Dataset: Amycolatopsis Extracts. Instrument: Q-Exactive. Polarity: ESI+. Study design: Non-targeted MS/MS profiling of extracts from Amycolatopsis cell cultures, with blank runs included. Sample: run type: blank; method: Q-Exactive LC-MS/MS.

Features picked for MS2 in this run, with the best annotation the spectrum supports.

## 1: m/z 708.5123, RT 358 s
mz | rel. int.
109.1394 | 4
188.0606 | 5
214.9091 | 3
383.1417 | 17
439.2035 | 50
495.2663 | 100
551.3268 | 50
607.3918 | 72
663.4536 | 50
No annotation.

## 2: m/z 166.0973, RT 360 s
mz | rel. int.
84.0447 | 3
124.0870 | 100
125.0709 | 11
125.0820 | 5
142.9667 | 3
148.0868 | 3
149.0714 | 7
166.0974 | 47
C8H12N3O+; most likely C8H11N3O as [M+H]+. No structure assigned.
Possible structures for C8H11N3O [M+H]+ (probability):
N-(2,5-dimethylpyrimidin-4-yl)acetamide, CC(=O)Nc1nc(C)ncc1C (in silico) 0.09
CC(=O)Nc1cnc(C)nc1C (in silico) 0.04
CC(=O)Nc1nc(C)cnc1C (in silico) 0.04
something else 0.83
Peak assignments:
166.0974 C8H12N3O+ (precursor)
149.0714 C8H9N2O+ (NH3 lost)
125.0709 C6H9N2O+ (C2H3N lost)
124.0870 C6H10N3+ (C2H2O lost)

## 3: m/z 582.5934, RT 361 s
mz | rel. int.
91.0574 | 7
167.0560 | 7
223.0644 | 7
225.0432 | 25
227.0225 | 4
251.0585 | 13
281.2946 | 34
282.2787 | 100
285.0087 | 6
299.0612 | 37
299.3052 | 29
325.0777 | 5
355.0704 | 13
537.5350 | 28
Ion formula C36H76N3O2+; adduct and structure open. Another ion of the same compound would help confirm this.
Peak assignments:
537.5350 C34H69N2O2+ (C2H7N lost)
299.3052 C18H39N2O+
282.2787 C18H36NO+
281.2946 C18H37N2+

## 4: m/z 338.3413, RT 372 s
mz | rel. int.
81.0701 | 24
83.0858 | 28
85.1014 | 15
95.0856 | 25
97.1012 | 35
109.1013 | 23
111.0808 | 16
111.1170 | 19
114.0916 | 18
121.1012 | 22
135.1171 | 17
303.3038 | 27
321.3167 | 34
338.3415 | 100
[M+H]+ of FA 22:1 amide, C22H43NO.
Peak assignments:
338.3415 C22H44NO+ (precursor)
321.3167 C22H41O+ (NH3 lost)
303.3038 C22H39+ (H2O + NH3 lost)
135.1171 C10H15+
121.1012 C9H13+
114.0916 C6H12NO+
111.1170 C8H15+
111.0808 C7H11O+
109.1013 C8H13+
97.1012 C7H13+
95.0856 C7H11+
85.1014 C6H13+
83.0858 C6H11+
81.0701 C6H9+

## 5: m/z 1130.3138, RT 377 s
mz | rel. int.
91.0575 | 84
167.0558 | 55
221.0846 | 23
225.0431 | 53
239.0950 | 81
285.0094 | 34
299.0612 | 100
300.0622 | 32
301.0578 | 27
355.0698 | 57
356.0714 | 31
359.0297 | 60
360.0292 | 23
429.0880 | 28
No confident match or formula.

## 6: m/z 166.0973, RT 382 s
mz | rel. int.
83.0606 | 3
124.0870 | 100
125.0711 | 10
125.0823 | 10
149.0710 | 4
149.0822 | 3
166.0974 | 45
C8H12N3O+; most likely C8H11N3O as [M+H]+. No structure assigned.
Possible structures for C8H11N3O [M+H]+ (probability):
N-(2,5-dimethylpyrimidin-4-yl)acetamide, CC(=O)Nc1nc(C)ncc1C (in silico) 0.09
CC(=O)Nc1cnc(C)nc1C (in silico) 0.04
CC(=O)Nc1nc(C)cnc1C (in silico) 0.04
something else 0.83
Peak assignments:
166.0974 C8H12N3O+ (precursor)
125.0711 C6H9N2O+ (C2H3N lost)
124.0870 C6H10N3+ (C2H2O lost)

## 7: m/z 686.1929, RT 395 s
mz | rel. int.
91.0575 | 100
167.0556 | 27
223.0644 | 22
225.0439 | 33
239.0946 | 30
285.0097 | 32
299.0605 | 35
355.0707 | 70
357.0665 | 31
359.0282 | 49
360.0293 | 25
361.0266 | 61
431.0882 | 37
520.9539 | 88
No annotation.

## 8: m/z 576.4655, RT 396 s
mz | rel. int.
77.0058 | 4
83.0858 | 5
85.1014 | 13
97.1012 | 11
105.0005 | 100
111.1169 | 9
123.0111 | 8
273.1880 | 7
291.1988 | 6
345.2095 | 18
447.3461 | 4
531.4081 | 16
C32H66NO5S+; most likely C32H62O5S as [M+NH4]+. No structure assigned. Likely class: Carboxylic acids and derivatives.
Peak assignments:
531.4081 C30H59O5S+ (C2H7N lost)
291.1988 C15H31O3S+
273.1880 C15H29O2S+
123.0111 C3H7O3S+
111.1169 C8H15+
105.0005 C3H5O2S+
97.1012 C7H13+
85.1014 C6H13+
83.0858 C6H11+
77.0058 C2H5OS+

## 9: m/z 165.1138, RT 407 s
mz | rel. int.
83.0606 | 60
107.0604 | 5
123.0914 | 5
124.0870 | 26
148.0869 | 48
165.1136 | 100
Ion formula C8H13N4+; adduct and structure open.
Peak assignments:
165.1136 C8H13N4+ (precursor)
148.0869 C8H10N3+ (NH3 lost)
124.0870 C6H10N3+ (C2H3N lost)
123.0914 C7H11N2+ (CH2N2 lost)
107.0604 C6H7N2+ (C2H6N2 lost)
83.0606 C4H7N2+ (C4H6N2 lost)

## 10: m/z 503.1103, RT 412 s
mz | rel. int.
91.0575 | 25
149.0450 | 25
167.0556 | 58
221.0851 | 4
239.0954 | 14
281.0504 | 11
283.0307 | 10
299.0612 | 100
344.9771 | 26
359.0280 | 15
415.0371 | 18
Not annotated.

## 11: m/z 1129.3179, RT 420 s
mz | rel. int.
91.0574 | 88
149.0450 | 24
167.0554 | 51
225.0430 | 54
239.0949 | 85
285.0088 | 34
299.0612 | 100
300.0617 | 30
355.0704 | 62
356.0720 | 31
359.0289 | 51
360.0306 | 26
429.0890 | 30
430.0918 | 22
No confident match or formula.

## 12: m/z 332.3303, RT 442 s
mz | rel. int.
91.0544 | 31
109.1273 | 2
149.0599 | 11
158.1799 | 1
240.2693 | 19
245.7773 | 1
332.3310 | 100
Ion formula C23H42N+; adduct and structure open. Likely class: Benzene and substituted derivatives.
Peak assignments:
332.3310 C23H42N+ (precursor)
240.2693 C16H34N+ (C7H8 lost)
91.0544 C7H7+

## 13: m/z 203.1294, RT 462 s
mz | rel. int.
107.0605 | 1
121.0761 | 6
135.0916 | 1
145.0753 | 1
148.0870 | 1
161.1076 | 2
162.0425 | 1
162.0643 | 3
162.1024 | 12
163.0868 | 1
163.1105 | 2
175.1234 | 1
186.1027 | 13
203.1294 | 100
Best ion formula, uncertain: C11H15N4+.
Peak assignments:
203.1294 C11H15N4+ (precursor)
186.1027 C11H12N3+ (NH3 lost)
162.1024 C9H12N3+ (C2H3N lost)
161.1076 C10H13N2+ (CH2N2 lost)
148.0870 C8H10N3+ (C3H5N lost)
145.0753 C9H9N2+ (C2H6N2 lost)
135.0916 C8H11N2+ (C3H4N2 lost)
121.0761 C7H9N2+ (C4H6N2 lost)
107.0605 C6H7N2+ (C5H8N2 lost)

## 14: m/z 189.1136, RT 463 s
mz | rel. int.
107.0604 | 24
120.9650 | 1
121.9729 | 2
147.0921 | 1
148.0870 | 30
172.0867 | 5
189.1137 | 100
Ion formula C10H13N4+; adduct and structure open.
Peak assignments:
189.1137 C10H13N4+ (precursor)
172.0867 C10H10N3+ (NH3 lost)
148.0870 C8H10N3+ (C2H3N lost)
107.0604 C6H7N2+ (C4H6N2 lost)
